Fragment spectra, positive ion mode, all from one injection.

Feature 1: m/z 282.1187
74.0601 87 C3H8NO+
97.0286 180 C5H5O2+
98.0603 120 C5H8NO+
102.0551 178 C4H8NO2+
120.0658 291 C4H10NO3+
127.0392 84 C6H7O3+
132.0655 101 C5H10NO3+
140.0703 47 C7H10NO2+
143.0581 65
144.0657 471 C6H10NO3+
156.0655 93 C7H10NO3+
170.0815 49 C8H12NO3+
186.0764 343 C8H12NO4+ (loss of C2H8O4)
198.0765 176 C9H12NO4+ (loss of CH8O4)
200.0921 102 C9H14NO4+ (loss of CH6O4)
202.0717 92 C8H12NO5+ (loss of C2H8O3)
216.0870 99 C9H14NO5+ (loss of CH6O3)
218.1033 71 C9H16NO5+ (loss of CH2O2 + H2O)
228.0868 112 C10H14NO5+ (loss of 3 H2O)
246.0975 960 C10H16NO6+ (loss of 2 H2O)
264.1080 999 C10H18NO7+ (loss of H2O)
282.1185 89 C10H20NO8+ precursor
-> Likely formula C10H19NO8 ([M+H]+, ion C10H20NO8+). Estimated probability 1.00. It comes off at 527 s. Energy setting: 30.
Ranked candidates for C10H19NO8 [M+H]+: CC(O)C(NCC1(O)OCC(O)C(O)C1O)C(=O)O, p=0.09; CC(O)C(NCC(=O)C(O)C(O)C(O)CO)C(=O)O, p=0.06; CC(O)C(NC(C=O)C(O)C(O)C(O)CO)C(=O)O (in silico), p=0.06; N-(1-Deoxy-1-fructosyl)threonine, CC(O)C(NCC1(O)OC(CO)C(O)C1O)C(=O)O, p=0.04; none of these, p=0.75

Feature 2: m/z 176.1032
70.0653 287 C4H8N+
113.0711 437 C5H9N2O+ (loss of CH5NO2)
114.0549 79 C5H8NO2+ (loss of CH6N2O)
115.0867 139 C5H11N2O+ (loss of CH3NO2)
116.0709 89 C5H10NO2+ (*CCCC(N)C(=O)O)
159.0766 999 C6H11N2O3+ (loss of NH3)
176.1035 52 C6H14N3O3+ precursor
-> Neutral formula C6H13N3O3 ([M+H]+); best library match Citrulline, SMILES N=C(O)NCCCC(N)C(=O)O. It comes off at 527 s. Energy setting: 30.

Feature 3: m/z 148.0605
84.0445 999 C4H6NO+ (loss of CH2O2 + H2O)
102.0551 330 C4H8NO2+ (loss of CH2O2)
130.0497 237 C5H8NO3+ (loss of H2O)
148.0606 69 C5H10NO4+ precursor
-> Best structure, with high confidence: glutamic acid, NC(CCC(=O)O)C(=O)O (C5H9NO4, [M+H]+). Estimated probability 0.94. It comes off at 527 s. Energy setting: 30.
Ranked candidates for C5H9NO4 [M+H]+: glutamic acid, NC(CCC(=O)O)C(=O)O, p=0.94; none of these, p=0.06

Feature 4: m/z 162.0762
60.0447 237 C2H6NO+
69.0337 100 C4H5O+ (loss of C2H7NO3)
70.0653 45 C4H8N+ (loss of C2H4O4)
72.0445 384 C3H6NO+ (loss of C3H6O3)
74.0600 48
84.0445 327 C4H6NO+ (loss of C2H6O3)
85.0285 173 C4H5O2+ (loss of C2H7NO2)
88.0393 50
96.0446 105 C5H6NO+ (loss of CH6O3)
97.0285 362 C5H5O2+ (loss of CH7NO2)
98.0602 257 C5H8NO+ (loss of CH2O2 + H2O)
102.0549 58 C4H8NO2+ (loss of C2H4O2)
114.0550 59 C5H8NO2+ (loss of CH4O2)
115.0390 162 C5H7O3+ (loss of CH5NO)
116.0708 120 C5H10NO2+ (loss of CH2O2)
117.0545 53
126.0552 116 C6H8NO2+ (loss of 2 H2O)
127.0392 153 C6H7O3+ (loss of H2O + NH3)
134.0812 113
144.0656 484 C6H10NO3+ (loss of H2O)
145.0495 58 C6H9O4+ (loss of NH3)
162.0762 999 C6H12NO4+ precursor
-> [M+H-H2O]+ of Glucosamine (C6H13NO5); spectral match. NC1C(O)OC(CO)C(O)C1O Alternative with the same formula: 2-amino-3,4,5,6-tetrahydroxyhexanal (NC(C=O)C(O)C(O)C(O)CO). It comes off at 528 s. Energy setting: 30.

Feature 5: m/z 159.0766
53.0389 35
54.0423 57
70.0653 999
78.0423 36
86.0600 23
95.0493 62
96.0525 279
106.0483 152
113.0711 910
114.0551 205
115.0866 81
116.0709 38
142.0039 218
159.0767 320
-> No annotation. It comes off at 528 s. Energy setting: 30.

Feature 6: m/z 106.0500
60.0447 999 C2H6NO+ (loss of CH2O2)
88.0395 144 C3H6NO2+ (loss of H2O)
106.0500 48 C3H8NO3+ precursor
-> Best structure, with high confidence: SERINE, NC(CO)C(=O)O (C3H7NO3, [M+H]+). Likely class: Carboxylic acids and derivatives. Estimated probability 0.92. It comes off at 528 s. Energy setting: 30.
Ranked candidates for C3H7NO3 [M+H]+: SERINE, NC(CO)C(=O)O, p=0.92; none of these, p=0.08

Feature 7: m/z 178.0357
55.0546 137 C4H7+
71.9904 135 C2H2NS+
114.0373 999 C5H8NS+ (*CCCCN=C=S)
118.0687 20 C5H12NS+ (loss of COS)
119.0527 150 C5H11OS+ (*CCCCS(C)=O)
178.0356 37 C6H12NOS2+ precursor
-> sulforaphane, C6H11NOS2, [M+H]+, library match (level 2). SMILES CS(=O)CCCCN=C=S. It comes off at 529 s. Energy setting: 30.

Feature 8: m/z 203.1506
60.0558 12
70.0653 270 C4H8N+
71.0605 123 C3H7N2+
72.0810 54 C4H10N+
73.0842 15
88.0871 211 C3H10N3+
112.1119 15
114.1026 35
115.0868 131 C5H11N2O+ (loss of C3H8N2O)
116.0708 496 C5H10NO2+ (loss of C3H9N3)
126.0914 13
126.1027 25 C6H12N3+ (loss of C2H7NO2)
129.1388 26
133.0973 168 C5H13N2O2+ (loss of C3H6N2)
144.1021 31
158.0925 14
158.1289 145 C7H16N3O+ (loss of CH3NO)
172.1083 295 C7H14N3O2+ (loss of CH5N)
173.1403 23
185.1396 20
186.1683 34
203.1505 999 C8H19N4O2+ precursor
-> Symmetric dimethylarginine, C8H18N4O2, [M+H]+, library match (level 2). SMILES CN=C(NC)NCCCC(N)C(=O)O Could also be N,N-dimethylarginine (CN(C)C(N)=NCCCC(N)C(=O)O). It comes off at 529 s. Energy setting: 30.

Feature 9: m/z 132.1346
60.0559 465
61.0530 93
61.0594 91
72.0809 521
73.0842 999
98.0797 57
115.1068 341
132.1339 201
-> No confident match or formula. It comes off at 530 s. Energy setting: 30.

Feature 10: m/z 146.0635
55.0546 706 C4H7+ (loss of C2H5NOS)
61.0111 719 C2H5S+ (loss of C4H7NO)
65.0059 137 CH5OS+ (loss of C5H7N)
75.0265 109 C3H7S+ (loss of C3H5NO)
81.0334 194 C5H5O+ (loss of CH7NS)
82.0651 677 C5H8N+ (loss of CH4OS)
86.0596 106 C4H8NO+ (loss of C2H4S)
87.0265 468 C4H7S+ (loss of C2H5NO)
98.0603 465 C5H8NO+ (loss of CH4S)
101.0422 738 C5H9S+ (loss of CH3NO)
129.0372 154 C6H9OS+ (loss of NH3)
146.0630 999 C6H12NOS+ precursor
-> Ion formula C6H12NOS+; adduct and structure open. Likely class: Sulfoxides. Estimated probability 1.00. It comes off at 531 s. Energy setting: 30.

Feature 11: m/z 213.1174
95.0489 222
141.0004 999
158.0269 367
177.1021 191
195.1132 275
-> Unknown. It comes off at 531 s. Energy setting: 30.

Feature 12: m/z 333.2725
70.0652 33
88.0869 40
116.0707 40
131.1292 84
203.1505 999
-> Unassigned. It comes off at 532 s. Energy setting: 30.

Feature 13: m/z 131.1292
60.0560 388
72.0809 999 C4H10N+ (loss of CH5N3)
97.0760 59
114.1029 284 C5H12N3+ (loss of NH3)
131.1292 154 C5H15N4+ precursor
-> Ion formula C5H15N4+; adduct and structure open. Likely class: Organonitrogen compounds. May be an in-source fragment. Estimated probability 1.00. It comes off at 532 s. Energy setting: 30.

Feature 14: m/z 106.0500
60.0447 999 C2H6NO+ (loss of CH2O2)
88.0395 147 C3H6NO2+ (loss of H2O)
106.0500 57 C3H8NO3+ precursor
-> Best structure, with high confidence: SERINE, NC(CO)C(=O)O (C3H7NO3, [M+H]+). Estimated probability 0.92. It comes off at 532 s. Energy setting: 30.
Ranked candidates for C3H7NO3 [M+H]+: SERINE, NC(CO)C(=O)O, p=0.92; none of these, p=0.08

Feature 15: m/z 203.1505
70.0653 177 C4H8N+
71.0605 46 C3H7N2+
72.0810 38 C4H10N+
88.0870 218 C3H10N3+
114.1026 13 C5H12N3+ (loss of C3H7NO2)
115.0868 37 C5H11N2O+ (loss of C3H8N2O)
116.0707 290 C5H10NO2+ (loss of C3H9N3)
133.0973 30 C5H13N2O2+ (loss of C3H6N2)
158.0926 57 C6H12N3O2+ (loss of C2H7N)
158.1289 155 C7H16N3O+ (loss of CH3NO)
172.1081 37 C7H14N3O2+ (loss of CH5N)
186.1695 21
203.1504 999 C8H19N4O2+ precursor
-> Ion formula C8H19N4O2+; adduct and structure open. Estimated probability 1.00. It comes off at 533 s. Energy setting: 30.

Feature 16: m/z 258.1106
60.0811 24 C3H10N+
86.0965 53 C5H12N+
104.1071 999 C5H14NO+
125.0000 79 C2H6O4P+
184.0734 78 C5H15NO4P+ (loss of C3H6O2)
258.1103 329 C8H21NO6P+ precursor
-> Putatively Glycero-3-phosphocholine (C8H21NO6P, [M]+): C[N+](C)(C)CCOP(=O)(O)OCC(O)CO. It comes off at 534 s. Energy setting: 30.

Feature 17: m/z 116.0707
70.0653 999 C4H8N+ (loss of CH2O2)
73.0843 34
116.0707 288 C5H10NO2+ precursor
-> Ion formula C5H10NO2+; adduct and structure open. Likely class: Carboxylic acids and derivatives. May be an in-source fragment. Estimated probability 1.00. It comes off at 534 s. Energy setting: 30.

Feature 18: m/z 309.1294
81.0337 139 C5H5O+
84.0445 113 C4H6NO+
97.0285 267 C5H5O2+
101.0711 50 C4H9N2O+
130.0500 539 C5H8NO3+
142.0500 80 C6H8NO3+
147.0764 91 C5H11N2O3+
157.0612 80 C6H9N2O3+
162.0550 58 C9H8NO2+
179.0818 46 C9H11N2O2+
192.0657 70 C10H10NO3+
208.0606 692 C10H10NO4+
209.0922 66 C10H13N2O3+
225.0871 929 C10H13N2O4+ (loss of CH8O4)
226.0715 77 C10H12NO5+ (loss of CH9NO3)
237.0871 73 C11H13N2O4+ (loss of H8O4)
238.0713 160 C11H12NO5+ (loss of H9NO3)
255.0976 68 C11H15N2O5+ (loss of 3 H2O)
256.0816 137 C11H14NO6+ (loss of 2 H2O + NH3)
273.1082 999 C11H17N2O6+ (loss of 2 H2O)
291.1189 471 C11H19N2O7+ (loss of H2O)
309.1294 181 C11H21N2O8+ precursor
-> Likely formula C11H20N2O8 ([M+H]+, ion C11H21N2O8+). Estimated probability 1.00. It comes off at 534 s. Energy setting: 30.
Ranked candidates for C11H20N2O8 [M+H]+: NC(=O)CCC(NCC(=O)C(O)C(O)C(O)CO)C(=O)O, p=0.45; NC(=O)CCC(NC(C=O)C(O)C(O)C(O)CO)C(=O)O (in silico), p=0.03; none of these, p=0.52

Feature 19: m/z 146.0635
51.0555 77
55.0546 823 C4H7+ (loss of C2H5NOS)
58.9955 114 C2H3S+ (loss of C4H9NO)
61.0109 775 C2H5S+ (loss of C4H7NO)
65.0057 358 CH5OS+ (loss of C5H7N)
70.0653 160 C4H8N+ (loss of C2H4OS)
75.0264 124 C3H7S+ (loss of C3H5NO)
82.0653 788 C5H8N+ (loss of CH4OS)
86.0593 86 C4H8NO+ (loss of C2H4S)
87.0263 542 C4H7S+ (loss of C2H5NO)
98.0599 449 C5H8NO+ (loss of CH4S)
101.0420 649 C5H9S+ (loss of CH3NO)
129.0366 181 C6H9OS+ (loss of NH3)
146.0637 999 C6H12NOS+ precursor
-> Ion formula C6H12NOS+; adduct and structure open. Likely class: Sulfoxides. Estimated probability 1.00. It comes off at 534 s. Energy setting: 30.

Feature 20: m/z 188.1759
58.0655 39 C3H8N+
72.0809 999 C4H10N+ (*CCCCN)
100.0758 756 C5H10NO+ (*CCCNC(C)=O)
112.1121 25 C7H14N+ (loss of C2H8N2O)
114.0914 98 C6H12NO+ (loss of C3H10N2)
117.1023 153 C5H13N2O+ (*NCCCNC(C)=O)
131.1175 22 C6H15N2O+ (*CNCCCNC(C)=O)
171.1492 634 C9H19N2O+ (loss of NH3)
188.1758 811 C9H22N3O+ precursor
-> Putatively N1-Acetylspermidine (C9H21N3O, [M+H]+): CC(=O)NCCCNCCCCN. It comes off at 534 s. Energy setting: 30.

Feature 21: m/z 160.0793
53.0390 64 C4H5+
55.0545 52 C4H7+
61.0110 147 C2H5S+ (loss of C5H9NO)
65.0058 239 CH5OS+ (loss of C6H9N)
67.0544 311 C5H7+ (loss of C2H7NOS)
69.0700 335 C5H9+ (loss of C2H5NOS)
70.0653 69 C4H8N+ (loss of C3H6OS)
72.0808 41 C4H10N+ (loss of C3H4OS)
74.9899 38
77.0385 29
79.0543 124 C6H7+ (loss of CH7NOS)
95.0493 333 C6H7O+ (loss of CH7NS)
96.0808 999 C6H10N+ (loss of CH4OS)
105.0448 91
112.0757 40
114.0552 31
115.0578 183 C6H11S+ (loss of CH3NO)
142.9955 139
143.0528 35
160.0790 770 C7H14NOS+ precursor
-> Ion formula C7H14NOS+; adduct and structure open. Estimated probability 0.99. It comes off at 534 s. Energy setting: 30.

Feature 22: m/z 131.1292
60.0559 372
72.0809 999 C4H10N+ (loss of CH5N3)
97.0756 32
100.8615 30
114.1026 342 C5H12N3+ (loss of NH3)
131.1293 154 C5H15N4+ precursor
-> Ion formula C5H15N4+; adduct and structure open. May be an in-source fragment. Estimated probability 1.00. It comes off at 535 s. Energy setting: 30.

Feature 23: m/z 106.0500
60.0447 999 C2H6NO+ (loss of CH2O2)
88.0394 160 C3H6NO2+ (loss of H2O)
106.0501 49 C3H8NO3+ precursor
-> Ion formula C3H8NO3+; adduct and structure open. May be an in-source fragment. Estimated probability 1.00. It comes off at 536 s. Energy setting: 30.

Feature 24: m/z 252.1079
84.0445 62 C4H6NO+
90.0551 117 C3H8NO2+
97.0286 52 C5H5O2+
102.0551 157 C4H8NO2+
122.0269 47
126.0554 27
127.0392 33
130.0499 24
131.0534 26
143.0577 22
156.0656 39
168.0655 36
170.0816 26
174.0759 48 C7H12NO4+ (loss of C2H6O3)
188.0921 60 C8H14NO4+ (loss of CH2O2 + H2O)
198.0761 21
216.0869 439 C9H14NO5+ (loss of 2 H2O)
234.0974 999 C9H16NO6+ (loss of H2O)
252.1079 66 C9H18NO7+ precursor
-> Likely formula C9H17NO7 ([M+H]+, ion C9H18NO7+). Estimated probability 0.98. It comes off at 537 s. Energy setting: 30.
Ranked candidates for C9H17NO7 [M+H]+: N-(1-Deoxy-1-fructosyl)alanine, CC(NCC1(O)OC(CO)C(O)C1O)C(=O)O, p=0.21; N-(1-deoxy-fructopyranos-1-yl)-alanine betaine, CC(NCC1(O)OCC(O)C(O)C1O)C(=O)O, p=0.16; CC(NC(C=O)C(O)C(O)C(O)CO)C(=O)O, p=0.14; CC(NCC(=O)C(O)C(O)C(O)CO)C(=O)O, p=0.04; none of these, p=0.45

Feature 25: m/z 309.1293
76.0216 162
81.0336 110 C5H5O+
84.0444 113 C4H6NO+
97.0285 241 C5H5O2+
130.0499 525 C5H8NO3+
142.0499 76 C6H8NO3+
147.0764 95 C5H11N2O3+
157.0609 70 C6H9N2O3+
162.0220 83
163.0254 68
179.0486 102
180.0510 97 C5H10NO6+
192.0657 66 C10H10NO3+
208.0606 579 C10H10NO4+
225.0871 828 C10H13N2O4+ (loss of CH8O4)
226.0711 69 C10H12NO5+ (loss of CH9NO3)
237.0870 74 C11H13N2O4+ (loss of H8O4)
238.0712 139 C11H12NO5+ (loss of H9NO3)
256.0814 148 C11H14NO6+ (loss of 2 H2O + NH3)
273.1082 999 C11H17N2O6+ (loss of 2 H2O)
291.1187 488 C11H19N2O7+ (loss of H2O)
309.1295 168 C11H21N2O8+ precursor
-> Likely formula C11H20N2O8 ([M+H]+, ion C11H21N2O8+). Likely class: Carboxylic acids and derivatives. Estimated probability 0.99. It comes off at 537 s. Energy setting: 30.
Ranked candidates for C11H20N2O8 [M+H]+: NC(=O)CCC(NCC(=O)C(O)C(O)C(O)CO)C(=O)O, p=0.45; NC(=O)CCC(NC(C=O)C(O)C(O)C(O)CO)C(=O)O (in silico), p=0.03; none of these, p=0.52

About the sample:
Sample origin: Arabidopsis thaliana
Instrument: Thermo Q Exactive HF hybrid Orbitrap
This injection: material: plant tissue; method: HILIC amide, positive mode
Project: Arabidopsis Nit1 knockout metabolomics
